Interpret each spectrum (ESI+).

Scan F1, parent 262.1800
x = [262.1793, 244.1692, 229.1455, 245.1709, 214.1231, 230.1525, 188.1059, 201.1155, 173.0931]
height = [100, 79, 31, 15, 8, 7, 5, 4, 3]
C16H24NO2+; most likely C16H23NO2 as [M+H]+. No structure assigned. Elutes at 241 s.
Fragment ions: 262.1793 = C16H24NO2+ precursor | 244.1692 = C16H22NO+ loss of H2O | 230.1525 = C15H20NO+ loss of CH4O | 229.1455 = C15H19NO+• | 214.1231 = C14H16NO+ loss of C2H8O | 188.1059 = C12H14NO+ loss of C4H10O

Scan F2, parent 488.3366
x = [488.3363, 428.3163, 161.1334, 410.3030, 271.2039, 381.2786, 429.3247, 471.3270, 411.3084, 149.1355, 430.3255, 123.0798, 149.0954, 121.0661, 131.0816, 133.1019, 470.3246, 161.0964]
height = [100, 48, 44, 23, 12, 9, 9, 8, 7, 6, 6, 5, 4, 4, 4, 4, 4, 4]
C29H46NO5+; most likely C29H45NO5 as [M+H]+. No structure assigned. Likely class: Steroids and steroid derivatives. Elutes at 190 s.
Fragment ions: 488.3363 = C29H46NO5+ precursor | 470.3246 = C29H44NO4+ loss of H2O | 429.3247 = C27H43NO3+• | 428.3163 = C27H42NO3+ loss of C2H4O2 | 410.3030 = C27H40NO2+ loss of C2H6O3 | 381.2786 = C26H37O2+ | 271.2039 = C19H27O+ | 161.0964 = C11H13O+ | 149.0954 = C10H13O+ | 133.1019 = C10H13+ | 123.0798 = C8H11O+

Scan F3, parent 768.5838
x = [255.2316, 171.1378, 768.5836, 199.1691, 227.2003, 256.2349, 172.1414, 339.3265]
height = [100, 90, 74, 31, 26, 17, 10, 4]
C40H82NO12+; most likely C40H78O12 as [M+NH4]+. No structure assigned. Elutes at 403 s.
Fragment ions: 768.5836 = C40H82NO12+ precursor | 339.3265 = C22H43O2+ | 255.2316 = C16H31O2+ | 227.2003 = C14H27O2+ | 199.1691 = C12H23O2+ | 171.1378 = C10H19O2+
Structure candidates for C40H78O12 [M+NH4]+, most likely first: CCCCCCCCCCCCCC(=O)OCCOCCOCCOCCOCCOCCOCCOCCOCCOC(=O)CCCCCCC (in silico) (0.22) | something else (0.78)

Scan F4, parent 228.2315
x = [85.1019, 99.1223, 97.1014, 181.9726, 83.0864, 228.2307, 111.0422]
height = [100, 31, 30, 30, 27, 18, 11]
The ion is C14H30NO+. Elutes at 315 s.
Fragment ions: 228.2307 = C14H30NO+ precursor | 97.1014 = C7H13+ | 85.1019 = C6H13+

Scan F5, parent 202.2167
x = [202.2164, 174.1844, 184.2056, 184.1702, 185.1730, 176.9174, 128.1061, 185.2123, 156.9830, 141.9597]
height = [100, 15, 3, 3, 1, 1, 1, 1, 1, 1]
C12H28NO+; most likely C12H27NO as [M+H]+. No structure assigned. Elutes at 184 s.
Fragment ions: 202.2164 = C12H28NO+ precursor | 184.2056 = C12H26N+ loss of H2O | 174.1844 = C10H24NO+ loss of C2H4
Structure candidates for C12H27NO [M+H]+, most likely first: 1-(nonylamino)propan-2-ol, CCCCCCCCCNCC(C)O (0.30) | 2-(nonylamino)propan-1-ol, CCCCCCCCCNC(C)CO (0.03) | something else (0.67)

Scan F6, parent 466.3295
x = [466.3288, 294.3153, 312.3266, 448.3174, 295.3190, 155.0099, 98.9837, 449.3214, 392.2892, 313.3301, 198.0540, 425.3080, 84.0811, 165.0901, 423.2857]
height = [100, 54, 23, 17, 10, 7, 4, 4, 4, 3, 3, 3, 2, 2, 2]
C23H49NO6P+; most likely C23H48NO6P as [M+H]+. No structure assigned. Likely class: Glycerophospholipids. Elutes at 295 s.
Fragment ions: 466.3288 = C23H49NO6P+ precursor | 448.3174 = C23H47NO5P+ loss of H2O | 423.2857 = C21H44O6P+ loss of C2H5N | 312.3266 = C20H42NO+ | 294.3153 = C20H40N+ | 165.0901 = C10H13O2+ | 155.0099 = C3H8O5P+ | 98.9837 = H4O4P+ | 84.0811 = C5H10N+
Structure candidates for C23H48NO6P [M+H]+, most likely first: CCCCCCCCC=CCCCCCCCCNCCOP(=O)(O)OCC(O)CO (in silico) (0.09) | something else (0.91)

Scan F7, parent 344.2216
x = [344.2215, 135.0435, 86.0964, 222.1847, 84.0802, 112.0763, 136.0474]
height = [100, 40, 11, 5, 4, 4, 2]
Neutral formula C21H29NO3 ([M+H]+); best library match Piperolein B, SMILES O=C(CCCCCCC=Cc1ccc2c(c1)OCO2)N1CCCCC1. Isomers are not excluded. Class: Organoheterocyclic compounds > Benzodioxoles. Elutes at 282 s.
Fragment ions: 344.2215 = C21H30NO3+ precursor | 222.1847 = C14H24NO+ (piece *C=CCCCCCCC(=O)N1CCCCC1) | 135.0435 = C8H7O2+ | 112.0763 = C6H10NO+ (piece *C(=O)N1CCCCC1) | 86.0964 = C5H12N+ (piece *N1CCCCC1) | 84.0802 = C5H10N+ tetrahydropyridinium (piperidine type)

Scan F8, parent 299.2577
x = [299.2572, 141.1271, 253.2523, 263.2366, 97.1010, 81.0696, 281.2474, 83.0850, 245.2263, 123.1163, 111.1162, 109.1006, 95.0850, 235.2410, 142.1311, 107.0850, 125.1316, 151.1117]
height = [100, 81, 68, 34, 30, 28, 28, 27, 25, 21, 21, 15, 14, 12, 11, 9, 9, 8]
The ion is C18H35O3+. Likely class: Fatty Acyls. Elutes at 306 s.
Fragment ions: 299.2572 = C18H35O3+ precursor | 281.2474 = C18H33O2+ loss of H2O | 263.2366 = C18H31O+ loss of 2 H2O | 253.2523 = C17H33O+ loss of CH2O2 | 245.2263 = C18H29+ loss of 3 H2O | 235.2410 = C17H31+ loss of CH2O2 + H2O | 151.1117 = C10H15O+ | 141.1271 = C9H17O+ | 125.1316 = C9H17+ | 123.1163 = C9H15+ | 111.1162 = C8H15+ | 109.1006 = C8H13+ | 107.0850 = C8H11+ | 97.1010 = C7H13+ | 95.0850 = C7H11+ | 83.0850 = C6H11+ | 81.0696 = C6H9+

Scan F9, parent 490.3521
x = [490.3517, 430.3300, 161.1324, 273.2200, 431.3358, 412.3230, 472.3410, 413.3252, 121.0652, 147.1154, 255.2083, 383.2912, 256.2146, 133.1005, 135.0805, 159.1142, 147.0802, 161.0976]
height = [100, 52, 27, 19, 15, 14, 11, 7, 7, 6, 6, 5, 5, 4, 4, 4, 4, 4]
C29H48NO5+; most likely C29H47NO5 as [M+H]+. No structure assigned. Likely class: Steroids and steroid derivatives. Elutes at 186 s.
Fragment ions: 490.3517 = C29H48NO5+ precursor | 472.3410 = C29H46NO4+ loss of H2O | 430.3300 = C27H44NO3+ loss of C2H4O2 | 273.2200 = C19H29O+ | 161.1324 = C12H17+ | 147.0802 = C10H11O+ | 135.0805 = C9H11O+ | 133.1005 = C10H13+ | 121.0652 = C8H9O+
Structure candidates for C29H47NO5 [M+H]+, most likely first: CC(=O)OC1CC(CO)CNC12OC1CC3C4CCC5CC(O)CCC5(C)C4CCC3(C)C1C2C (in silico) (0.15) | CC(=O)OC1CCC2(C)C(CCC3C2CCC2(C)C3CC3OC4(NCC(CO)CC4O)C(C)C32)C1 (in silico) (0.03) | something else (0.82)

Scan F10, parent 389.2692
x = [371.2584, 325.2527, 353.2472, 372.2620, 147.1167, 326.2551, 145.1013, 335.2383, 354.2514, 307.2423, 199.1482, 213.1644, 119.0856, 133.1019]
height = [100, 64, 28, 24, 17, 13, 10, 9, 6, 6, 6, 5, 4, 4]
The ion is C24H37O4+. Likely class: Steroids and steroid derivatives. Elutes at 210 s.
Fragment ions: 371.2584 = C24H35O3+ loss of H2O | 353.2472 = C24H33O2+ loss of 2 H2O | 325.2527 = C23H33O+ loss of CH2O2 + H2O | 307.2423 = C23H31+ loss of CH6O4 | 213.1644 = C16H21+ | 199.1482 = C15H19+ | 147.1167 = C11H15+ | 145.1013 = C11H13+ | 119.0856 = C9H11+

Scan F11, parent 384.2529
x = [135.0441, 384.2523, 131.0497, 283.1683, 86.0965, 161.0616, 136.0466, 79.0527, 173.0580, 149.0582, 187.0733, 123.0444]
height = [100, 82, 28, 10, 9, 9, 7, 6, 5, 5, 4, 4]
Tentative: guineensine (C24H33NO3, [M+H]+), CC(C)CNC(=O)C=CC=CCCCCCCC=Cc1ccc2c(c1)OCO2, or a close isomer. Branching and double-bond position are not determined by this spectrum. Class: Benzodioxoles. Elutes at 330 s.
Fragment ions: 384.2523 = C24H34NO3+ precursor | 283.1683 = C19H23O2+ | 135.0441 = C8H7O2+ | 131.0497 = C9H7O+ | 123.0444 = C7H7O2+ | 86.0965 = C5H12N+

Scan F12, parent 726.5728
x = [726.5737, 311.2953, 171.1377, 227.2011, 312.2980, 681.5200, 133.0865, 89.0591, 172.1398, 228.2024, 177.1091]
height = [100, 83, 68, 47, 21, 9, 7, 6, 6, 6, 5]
C38H80NO11+; most likely C38H76O11 as [M+NH4]+. No structure assigned. Likely class: Fatty Acyls. Elutes at 372 s.
Fragment ions: 726.5737 = C38H80NO11+ precursor | 311.2953 = C20H39O2+ | 227.2011 = C14H27O2+ | 171.1377 = C10H19O2+
Structure candidates for C38H76O11 [M+NH4]+, most likely first: CCCCCCCCCCCCCCCCCC(=O)OCCOCCOCCOCCOCCOCCOCCOCCOCCOCC (0.49) | CCCCCCCCCCCCOCCOCCOCCOCCOCCOCCOCCOCCOCCOC(=O)CCCCCCC (0.10) | CCCCCCCCC=CCCCCCCCCOCCOCCOCCOCCOCCOCCOCCOCCOCCOCCO (0.09) | CCCCCCCCCCCC(=O)OCCOCCOCCOCCOCCOCCOCCOCCOCCOCCCCCCCC (0.03) | something else (0.29)

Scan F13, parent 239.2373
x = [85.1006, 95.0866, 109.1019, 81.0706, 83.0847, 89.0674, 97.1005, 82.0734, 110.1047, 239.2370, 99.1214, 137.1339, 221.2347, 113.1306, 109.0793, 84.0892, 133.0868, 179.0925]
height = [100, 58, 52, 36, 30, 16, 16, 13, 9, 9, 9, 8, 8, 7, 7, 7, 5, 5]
The ion is C16H31O+. This ion alone may not settle the call. Elutes at 388 s.
Fragment ions: 239.2370 = C16H31O+ precursor | 109.1019 = C8H13+ | 97.1005 = C7H13+ | 85.1006 = C6H13+ | 83.0847 = C6H11+ | 81.0706 = C6H9+

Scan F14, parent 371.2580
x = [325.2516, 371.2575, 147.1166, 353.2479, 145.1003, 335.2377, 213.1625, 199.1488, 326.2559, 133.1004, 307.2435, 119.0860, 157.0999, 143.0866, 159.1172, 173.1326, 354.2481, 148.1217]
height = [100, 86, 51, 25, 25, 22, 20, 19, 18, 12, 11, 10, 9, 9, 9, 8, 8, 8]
The ion is C24H35O3+. Likely class: Steroids and steroid derivatives. Elutes at 212 s.
Fragment ions: 371.2575 = C24H35O3+ precursor | 353.2479 = C24H33O2+ loss of H2O | 335.2377 = C24H31O+ loss of 2 H2O | 325.2516 = C23H33O+ loss of CH2O2 | 213.1625 = C16H21+ | 199.1488 = C15H19+ | 173.1326 = C13H17+ | 159.1172 = C12H15+ | 157.0999 = C12H13+ | 147.1166 = C11H15+ | 145.1003 = C11H13+ | 133.1004 = C10H13+ | 119.0860 = C9H11+

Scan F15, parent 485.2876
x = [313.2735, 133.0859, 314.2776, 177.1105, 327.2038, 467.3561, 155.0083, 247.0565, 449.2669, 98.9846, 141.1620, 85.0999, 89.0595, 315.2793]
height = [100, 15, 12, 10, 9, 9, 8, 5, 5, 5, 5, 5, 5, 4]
C22H45O9P, [M+H]+: LPG 16:0 or an isomer (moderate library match). Branching and the place of the chain on the backbone are not determined. (lysophosphatidylglycerol). Elutes at 233 s.
Fragment ions: 449.2669 = C22H42O7P+ loss of 2 H2O | 313.2735 = C19H37O3+ | 247.0565 = C6H16O8P+

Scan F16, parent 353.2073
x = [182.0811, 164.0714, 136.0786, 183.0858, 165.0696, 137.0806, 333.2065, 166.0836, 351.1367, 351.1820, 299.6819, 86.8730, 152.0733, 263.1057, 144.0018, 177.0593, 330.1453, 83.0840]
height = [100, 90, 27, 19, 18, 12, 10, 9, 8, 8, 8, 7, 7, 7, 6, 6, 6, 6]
No confident match or formula. Elutes at 150 s.

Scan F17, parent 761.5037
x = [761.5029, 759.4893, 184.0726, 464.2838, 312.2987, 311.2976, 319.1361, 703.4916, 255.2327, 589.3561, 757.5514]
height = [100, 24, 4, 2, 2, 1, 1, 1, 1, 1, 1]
Unassigned. Elutes at 368 s.

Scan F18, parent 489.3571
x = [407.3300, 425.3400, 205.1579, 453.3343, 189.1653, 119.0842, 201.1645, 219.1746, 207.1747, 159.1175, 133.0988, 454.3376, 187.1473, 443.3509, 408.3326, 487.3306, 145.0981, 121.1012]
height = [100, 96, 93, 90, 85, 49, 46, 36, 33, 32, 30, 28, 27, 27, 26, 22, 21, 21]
C30H49O5+; most likely C30H48O5 as [M+H]+. No structure assigned. Likely class: Prenol lipids. Elutes at 205 s.
Fragment ions: 453.3343 = C30H45O3+ loss of 2 H2O | 443.3509 = C29H47O3+ loss of CH2O2 | 425.3400 = C29H45O2+ loss of CH2O2 + H2O | 407.3300 = C29H43O+ loss of CH6O4 | 219.1746 = C15H23O+ | 207.1747 = C14H23O+ | 205.1579 = C14H21O+ | 187.1473 = C14H19+ | 121.1012 = C9H13+
Structure candidates for C30H48O5 [M+H]+, most likely first: euscaphic acid, CC1CCC2(C(=O)O)CCC3(C)C(=CCC4C5(C)CC(O)C(O)C(C)(C)C5CCC43C)C2C1(C)O (0.08) | bayogenin, CC1(C)CCC2(C(=O)O)CCC3(C)C(=CCC4C5(C)CC(O)C(O)C(C)(CO)C5CCC43C)C2C1 (0.06) | Asiatic Acid, CC1CCC2(C(=O)O)CCC3(C)C(=CCC4C5(C)CC(O)C(O)C(C)(CO)C5CCC43C)C2C1C (0.06) | Madasiatic acid, CC1CCC2(C(=O)O)CCC3(C)C(=CCC4C5(C)CC(O)C(O)C(C)(C)C5C(O)CC43C)C2C1C (0.06) | something else (0.74)

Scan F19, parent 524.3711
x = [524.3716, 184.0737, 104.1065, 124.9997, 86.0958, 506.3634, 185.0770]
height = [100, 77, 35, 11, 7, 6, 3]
Level 3: LPC 18:0 | C26H54NO7P | [M+H]+. The spectrum gives chain length, not branching or attachment site. Elutes at 300 s.
Fragment ions: 524.3716 = C26H55NO7P+ precursor | 184.0737 = C5H15NO4P+ | 124.9997 = C2H6O4P+ | 104.1065 = C5H14NO+ | 86.0958 = C5H12N+

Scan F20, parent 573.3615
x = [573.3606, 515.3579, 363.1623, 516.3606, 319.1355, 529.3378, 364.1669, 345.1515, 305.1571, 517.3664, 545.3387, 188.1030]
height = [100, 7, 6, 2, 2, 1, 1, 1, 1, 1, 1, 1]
C28H54NaO10+; most likely C28H54O10 as [M+Na]+. No structure assigned. Elutes at 300 s.
Fragment ions: 573.3606 = C28H54NaO10+ precursor | 515.3579 = C28H51O8+ loss of H3NaO2 | 345.1515 = C14H26NaO8+ | 319.1355 = C12H24NaO8+
Structure candidates for C28H54O10 [M+Na]+, most likely first: CCCCCCCCCCCCCC(=O)OCCOCCOCCOCCOCCOCCOCC(=O)O (in silico) (0.22) | something else (0.78)

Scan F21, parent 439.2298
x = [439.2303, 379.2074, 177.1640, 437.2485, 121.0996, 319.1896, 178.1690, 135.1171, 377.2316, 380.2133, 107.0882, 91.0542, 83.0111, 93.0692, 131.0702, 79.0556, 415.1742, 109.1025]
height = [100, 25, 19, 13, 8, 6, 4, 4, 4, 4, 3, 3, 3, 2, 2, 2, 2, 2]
C21H36NaO8+; most likely C21H36O8 as [M+Na]+. No structure assigned. Likely class: Carboxylic acids and derivatives. Elutes at 241 s.
Fragment ions: 439.2303 = C21H36NaO8+ precursor | 379.2074 = C19H32NaO6+ loss of C2H4O2 | 319.1896 = C19H27O4+ | 177.1640 = C13H21+ | 135.1171 = C10H15+ | 131.0702 = C6H11O3+ | 93.0692 = C7H9+ | 91.0542 = C7H7+ | 83.0111 = C2H4NaO2+

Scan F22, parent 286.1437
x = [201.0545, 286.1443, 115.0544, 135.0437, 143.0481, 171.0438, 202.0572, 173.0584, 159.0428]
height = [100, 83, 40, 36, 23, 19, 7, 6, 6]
Level 2: Piperine | C17H19NO3 | [M+H]+ | N1(C(=O)C=CC=Cc2ccc3c(c2)OCO3)CCCCC1 A positional isomer or stereoisomer could give the same spectrum. Class: Alkaloids and derivatives. Elutes at 213 s.
Fragment ions: 286.1443 = C17H20NO3+ precursor | 201.0545 = C12H9O3+ (piece *C(=O)C=CC=Cc1ccc2c(c1)OCO2) | 173.0584 = C11H9O2+ (piece *C=CC=Cc1ccc2c(c1)OCO2) | 171.0438 = C11H7O2+ | 159.0428 = C10H7O2+ | 143.0481 = C10H7O+ | 135.0437 = C8H7O2+ | 115.0544 = C9H7+

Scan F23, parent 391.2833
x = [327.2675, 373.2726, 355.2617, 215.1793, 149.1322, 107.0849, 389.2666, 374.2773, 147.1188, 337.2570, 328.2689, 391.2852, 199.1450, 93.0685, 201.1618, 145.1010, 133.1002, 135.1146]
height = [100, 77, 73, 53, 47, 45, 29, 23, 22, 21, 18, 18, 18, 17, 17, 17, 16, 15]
The ion is C24H39O4+. Likely class: Steroids and steroid derivatives. Elutes at 203 s.
Fragment ions: 391.2852 = C24H39O4+ precursor | 373.2726 = C24H37O3+ loss of H2O | 355.2617 = C24H35O2+ loss of 2 H2O | 327.2675 = C23H35O+ loss of CH2O2 + H2O | 215.1793 = C16H23+ | 149.1322 = C11H17+ | 145.1010 = C11H13+ | 133.1002 = C10H13+ | 107.0849 = C8H11+

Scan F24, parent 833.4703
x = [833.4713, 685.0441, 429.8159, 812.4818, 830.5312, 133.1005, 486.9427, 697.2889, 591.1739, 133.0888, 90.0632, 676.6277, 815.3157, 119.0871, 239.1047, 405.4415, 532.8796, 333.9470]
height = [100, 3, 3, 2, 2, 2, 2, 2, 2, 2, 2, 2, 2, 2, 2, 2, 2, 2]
Unknown. Elutes at 144 s.

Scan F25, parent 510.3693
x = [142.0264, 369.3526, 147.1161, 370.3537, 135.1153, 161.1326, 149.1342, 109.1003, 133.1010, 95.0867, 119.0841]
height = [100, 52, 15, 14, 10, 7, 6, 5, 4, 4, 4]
[M+H]+ of C29H52NO4P; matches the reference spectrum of CC(C)CCCC(C)C1CCC2C3CC=C4CC(OP(=O)(O)OCCN)CCC4(C)C3CCC12C. Elutes at 360 s.
Fragment ions: 369.3526 = C27H45+ (piece *C1CCC2(C)C(=CCC3C2CCC2(C)C(C(C)CCCC(C)C)CCC32)C1) | 161.1326 = C12H17+ | 147.1161 = C11H15+ | 142.0264 = C2H9NO4P+ | 133.1010 = C10H13+ | 109.1003 = C8H13+

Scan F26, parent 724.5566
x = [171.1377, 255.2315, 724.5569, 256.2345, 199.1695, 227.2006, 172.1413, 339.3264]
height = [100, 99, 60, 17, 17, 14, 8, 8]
C38H78NO11+; most likely C38H74O11 as [M+NH4]+. No structure assigned. Likely class: Glycerolipids. Elutes at 411 s.
Fragment ions: 724.5569 = C38H78NO11+ precursor | 339.3264 = C22H43O2+ | 255.2315 = C16H31O2+ | 227.2006 = C14H27O2+ | 199.1695 = C12H23O2+ | 171.1377 = C10H19O2+
Structure candidates for C38H74O11 [M+NH4]+, most likely first: CCCCCCCCCCCCCC(=O)OCCOCCOCCOCCOCCOCCOCCOCCOC(=O)CCCCCCC (in silico) (0.18) | CCCCCCCCCCCC(=O)OCCOCCOCCOCCOCCOCCOCCOCCOC(=O)CCCCCCCCC (0.04) | something else (0.78)

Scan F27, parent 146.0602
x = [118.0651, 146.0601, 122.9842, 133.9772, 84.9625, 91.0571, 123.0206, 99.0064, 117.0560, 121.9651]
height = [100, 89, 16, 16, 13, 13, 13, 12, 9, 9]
The ion is C9H8NO+. Elutes at 142 s.
Fragment ions: 146.0601 = C9H8NO+ precursor | 118.0651 = C8H8N+ loss of CO

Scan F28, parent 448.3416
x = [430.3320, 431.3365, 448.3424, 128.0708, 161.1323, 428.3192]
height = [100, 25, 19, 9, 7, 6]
The ion is C27H46NO4+. Likely class: Steroids and steroid derivatives. Elutes at 170 s.
Fragment ions: 448.3424 = C27H46NO4+ precursor | 430.3320 = C27H44NO3+ loss of H2O | 161.1323 = C12H17+ | 128.0708 = C6H10NO2+

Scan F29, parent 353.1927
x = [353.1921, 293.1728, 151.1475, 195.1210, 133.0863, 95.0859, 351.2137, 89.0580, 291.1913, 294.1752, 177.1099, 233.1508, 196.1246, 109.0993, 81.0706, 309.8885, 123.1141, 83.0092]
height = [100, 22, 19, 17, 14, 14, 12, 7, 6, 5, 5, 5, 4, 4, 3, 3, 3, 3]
C17H30NaO6+; most likely C17H30O6 as [M+Na]+. No structure assigned. Elutes at 239 s.
Fragment ions: 353.1921 = C17H30NaO6+ precursor | 293.1728 = C15H26NaO4+ loss of C2H4O2 | 291.1913 = C16H28NaO3+ loss of CH2O3 | 233.1508 = C13H22NaO2+ | 151.1475 = C11H19+ | 133.0863 = C6H13O3+ | 95.0859 = C7H11+ | 83.0092 = C2H4NaO2+ | 81.0706 = C6H9+
Structure candidates for C17H30O6 [M+Na]+, most likely first: CCCCCCCCC(OC(C)=O)C(COC(C)=O)OC(C)=O (in silico) (0.05) | 2,2-bis(acetyloxymethyl)nonyl acetate, CCCCCCCC(COC(C)=O)(COC(C)=O)COC(C)=O (0.05) | something else (0.90)

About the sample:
Source: Homo sapiens
Acquired on: maXis
Method: maXis QTOF LC-MS
Title: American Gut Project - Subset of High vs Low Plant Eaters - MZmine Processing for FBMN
